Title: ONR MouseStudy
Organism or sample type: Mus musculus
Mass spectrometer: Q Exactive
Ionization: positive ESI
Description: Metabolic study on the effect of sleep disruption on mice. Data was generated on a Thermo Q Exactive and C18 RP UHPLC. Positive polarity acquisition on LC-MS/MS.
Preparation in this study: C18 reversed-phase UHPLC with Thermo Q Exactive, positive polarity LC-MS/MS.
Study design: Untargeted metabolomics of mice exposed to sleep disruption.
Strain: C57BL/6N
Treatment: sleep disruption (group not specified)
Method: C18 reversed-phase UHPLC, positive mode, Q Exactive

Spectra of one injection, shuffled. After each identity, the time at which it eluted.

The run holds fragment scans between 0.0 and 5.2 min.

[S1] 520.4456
72.0811	31	C4H10N+
95.0855	8	C7H11+
107.0856	7	C8H11+
112.0758	8	C6H10NO+
114.0916	7	C6H12NO+
119.0855	10	C9H11+
121.1011	7	C9H13+
133.1010	9	C10H13+
145.1013	11	C11H13+
147.1169	8	C11H15+
159.1169	11	C12H15+
173.1323	12	C13H17+
175.1482	9	C13H19+
187.1483	6	C14H19+
368.2948	7
396.3262	12
414.3364	23
415.3387	7
432.3477	8	C27H46NO3+ (C4H12N2 lost)
503.4213	20	C31H55N2O3+ (NH3 lost)
504.4229	9
520.4472	100	C31H58N3O3+ precursor
Result: Ion C31H58N3O3+, likely [M+H]+ of C31H57N3O3; structure open. Class: Steroids and steroid derivatives. (p = 0.99). RT 3.5 min.
Structure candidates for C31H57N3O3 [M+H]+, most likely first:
- CC(CCC(=O)O)C1CCC2C3C(O)CC4CC(NCCCNCCCCN)CCC4(C)C3CCC12C, p=0.09
- CC(CCC(=O)NCCCNCCCCN)C1CCC2C3CC(O)C4CC(O)CCC4(C)C3CCC12C (in silico), p=0.06
- something else, p=0.85

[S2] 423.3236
69.0702	19	C5H9+
81.0701	16	C6H9+
93.0700	14	C7H9+
95.0855	24	C7H11+
107.0855	19	C8H11+
109.1014	20	C8H13+
114.0914	26	C6H12NO+
119.0857	14	C9H11+
121.1012	19	C9H13+
131.1178	19	C6H15N2O+
133.1012	18	C10H13+
145.1014	14	C11H13+
147.1169	14	C11H15+
149.0962	51	C10H13O+
151.0754	23	C9H11O2+
159.1171	15	C12H15+
163.0755	22	C10H11O2+
175.1480	14	C13H19+
189.1273	22	C13H17O+
275.2000	20	C18H27O2+
405.3116	100	C24H41N2O3+ (H2O lost)
406.3154	30
Result: Composition C24H43N2O4+; not identified further. (p = 0.92). RT 4.9 min.

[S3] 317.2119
95.0856	20	C7H11+
105.0698	21	C8H9+
107.0492	70	C7H7O+
107.0854	24	C8H11+
109.1011	17	C8H13+
121.1009	27	C9H13+
123.1172	23	C9H15+
133.0649	100	C9H9O+
133.1012	17	C10H13+
209.1168	21	C12H17O3+
229.1343	60
253.1965	19	C19H25+ (CH2O2 + H2O lost)
256.1358	64
257.1271	33
263.1071	29
271.1432	28
276.0685	17
281.1180	35
289.1546	36
299.1339	32
299.2003	19	C20H27O2+ (H2O lost)
317.2115	68	C20H29O3+ precursor
Result: Composition C20H29O3+; not identified further. (p = 0.99). RT 3.6 min.

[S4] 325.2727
55.0548	16	C4H7+
57.0704	21	C4H9+
67.0546	9	C5H7+
69.0702	39	C5H9+
81.0701	66	C6H9+
83.0857	57	C6H11+
93.0698	27	C7H9+
95.0855	100	C7H11+
97.1011	23	C7H13+
107.0856	33	C8H11+
109.1012	75	C8H13+
111.0802	31	C7H11O+
121.1012	59	C9H13+
123.1169	33	C9H15+
133.1015	9	C10H13+
135.1166	37	C10H15+
137.1324	24	C10H17+
151.1480	15	C11H19+
161.1324	16	C12H17+
181.1227	19	C11H17O2+
263.1475	15
307.2626	23	C20H35O2+ (H2O lost)
Result: Composition C20H37O3+; not identified further. (p = 1.00). RT 4.7 min.

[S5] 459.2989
81.0700	43	C6H9+
95.0855	76	C7H11+
105.0698	28	C8H9+
107.0856	48	C8H11+
109.1012	46	C8H13+
119.0855	53	C9H11+
121.1012	42	C9H13+
133.1011	42	C10H13+
135.1168	38	C10H15+
145.1011	36	C11H13+
147.1168	49	C11H15+
149.0962	100	C10H13O+
149.1325	37	C11H17+
159.1169	55	C12H15+
161.1326	51	C12H17+
163.1482	42	C12H19+
173.1323	47	C13H17+
175.1481	41	C13H19+
185.1325	37	C14H17+
187.1482	48	C14H19+
189.1637	33	C14H21+
199.1476	29	C15H19+
Result: Level 4: C30H38N2O2 | [M+H]+. RT 4.0 min.

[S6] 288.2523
57.0705	8
58.0656	4
69.0703	4	C5H9+
70.0655	10	C4H8N+
71.0494	5
71.0858	4	C5H11+
81.0701	7	C6H9+
83.0857	4	C6H11+
88.0758	86	C4H10NO+
89.0790	3
90.9765	6
95.0855	11	C7H11+
106.0863	100	C4H12NO2+
109.1013	6	C8H13+
119.0854	3
121.1011	3
123.1167	3
252.2304	3
269.2653	3
270.2424	32	C16H32NO2+ (H2O lost)
271.2484	5
288.2528	14	C16H34NO3+ precursor
Result: C16H33NO3, [M+H]+: Lauryl diethanolamide or an isomer (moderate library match). CCCCCCCCCCCC(=O)N(CCO)CCO Chain, branch and double-bond positions are not determined. RT 4.8 min.

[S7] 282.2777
55.0547	11	C4H7+
56.0500	10	C3H6N+
57.0704	12	C4H9+
67.0545	15	C5H7+
69.0702	32	C5H9+
71.0859	9	C5H11+
81.0700	21	C6H9+
83.0857	21	C6H11+
85.1014	7	C6H13+
93.0699	15	C7H9+
95.0856	22	C7H11+
97.1013	17	C7H13+
107.0855	10	C8H11+
109.1011	16	C8H13+
111.1170	7	C8H15+
121.1012	11	C9H13+
123.1171	7	C9H15+
133.0646	27
147.1167	7	C11H15+
252.2678	13	C17H34N+ (CH2O lost)
264.2675	11	C18H34N+ (H2O lost)
282.2786	100	C18H36NO+ precursor
Result: Composition C18H36NO+; not identified further. (p = 1.00). RT 5.0 min.

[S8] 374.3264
67.0546	40	C5H7+
72.0811	29
81.0701	100	C6H9+
83.0856	30	C6H11+
93.0699	26	C7H9+
95.0855	91	C7H11+
105.0699	30	C8H9+
107.0854	43	C8H11+
109.1013	73	C8H13+
121.1011	43	C9H13+
123.0439	59	C7H7O2+
123.1169	40	C9H15+
133.1014	34	C10H13+
135.1167	52	C10H15+
147.1167	40	C11H15+
149.0596	49
149.0960	35	C10H13O+
163.0751	62
279.2316	66	C18H31O2+ (C3H13NO2 lost)
297.2409	35	C18H33O3+ (C3H11NO lost)
355.2622	35
357.2792	28
Result: Composition C21H44NO4+; not identified further. (p = 0.91). RT 5.2 min.

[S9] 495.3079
69.0703	5	C5H9+
74.0967	10
81.0700	13	C6H9+
85.0283	19	C4H5O2+
93.0699	8	C7H9+
95.0855	13	C7H11+
107.0856	10	C8H11+
109.1009	12	C8H13+
121.1013	11	C9H13+
123.0442	13	C7H7O2+
133.1012	8	C10H13+
147.1167	5	C11H15+
149.0962	11	C10H13O+
155.0102	11
159.1169	5	C12H15+
161.1326	5	C12H17+
165.0909	13	C10H13O2+
413.3051	9	C27H41O3+ (C2H3NaO2 lost)
418.8346	8
425.3061	10	C28H41O3+ (CH3NaO2 lost)
427.8396	9
495.3061	100	C29H44NaO5+ precursor
Result: Composition C29H44NaO5+; not identified further. This ion alone may not settle the call. (p = 0.93). RT 4.6 min.

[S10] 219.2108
55.0547	9	C4H7+
57.0704	14	C4H9+
67.0547	24	C5H7+
69.0704	12	C5H9+
79.0545	16	C6H7+
81.0701	39	C6H9+
83.0857	13	C6H11+
93.0699	35	C7H9+
95.0856	37	C7H11+
107.0856	40	C8H11+
109.1012	29	C8H13+
121.1012	64	C9H13+ (C7H14 lost)
123.1168	20	C9H15+ (C7H12 lost)
135.1169	69	C10H15+ (C6H12 lost)
136.1204	5
137.1323	15	C10H17+ (C6H10 lost)
149.1327	51	C11H17+ (C5H10 lost)
163.1483	33	C12H19+ (C4H8 lost)
173.1334	5
177.1644	7	C13H21+ (C3H6 lost)
203.1433	10
219.2106	100	C16H27+ precursor
Result: Composition C16H27+; not identified further. (p = 1.00). RT 5.2 min.

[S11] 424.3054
81.0700	16	C6H9+
95.0856	26	C7H11+
107.0855	16	C8H11+
109.1012	13	C8H13+
119.0855	20	C9H11+
121.1011	14	C9H13+
133.1013	15	C10H13+
145.1013	15	C11H13+
147.1165	12	C11H15+
157.1013	13	C12H13+
159.1169	19	C12H15+
161.1326	13	C12H17+
173.1325	14	C13H17+
175.1483	12	C13H19+
187.1478	11	C14H19+
271.1686	11
335.2369	37	C24H31O+ (H11NO4 lost)
353.2476	100	C24H33O2+ (H9NO3 lost)
354.2512	24
371.2579	69	C24H35O3+ (2 H2O + NH3 lost)
372.2617	17
389.2686	30	C24H37O4+ (H2O + NH3 lost)
Result: Composition C24H42NO5+; not identified further. Class: Steroids and steroid derivatives. (p = 1.00). RT 4.0 min.

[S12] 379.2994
67.0546	30	C5H7+
69.0702	33	C5H9+
81.0700	49	C6H9+
83.0856	31	C6H11+
93.0701	21	C7H9+
95.0853	39	C7H11+
109.1010	36	C8H13+
111.1169	21	C8H15+
119.0853	25	C9H11+
145.1008	24	C11H13+
169.1003	20	C13H13+
209.1325	85	C16H17+
227.1428	20	C16H19O+
235.1477	34	C18H19+
249.1633	59	C19H21+
250.1702	65	C19H22+•
251.1759	22
253.1957	21	C19H25+
267.1747	76	C19H23O+
361.2888	97	C27H37+ (H2O lost)
362.2932	32
379.2985	100	C27H39O+ precursor
Result: Composition C27H39O+; not identified further. This ion alone may not settle the call. (p = 0.91). RT 4.7 min.
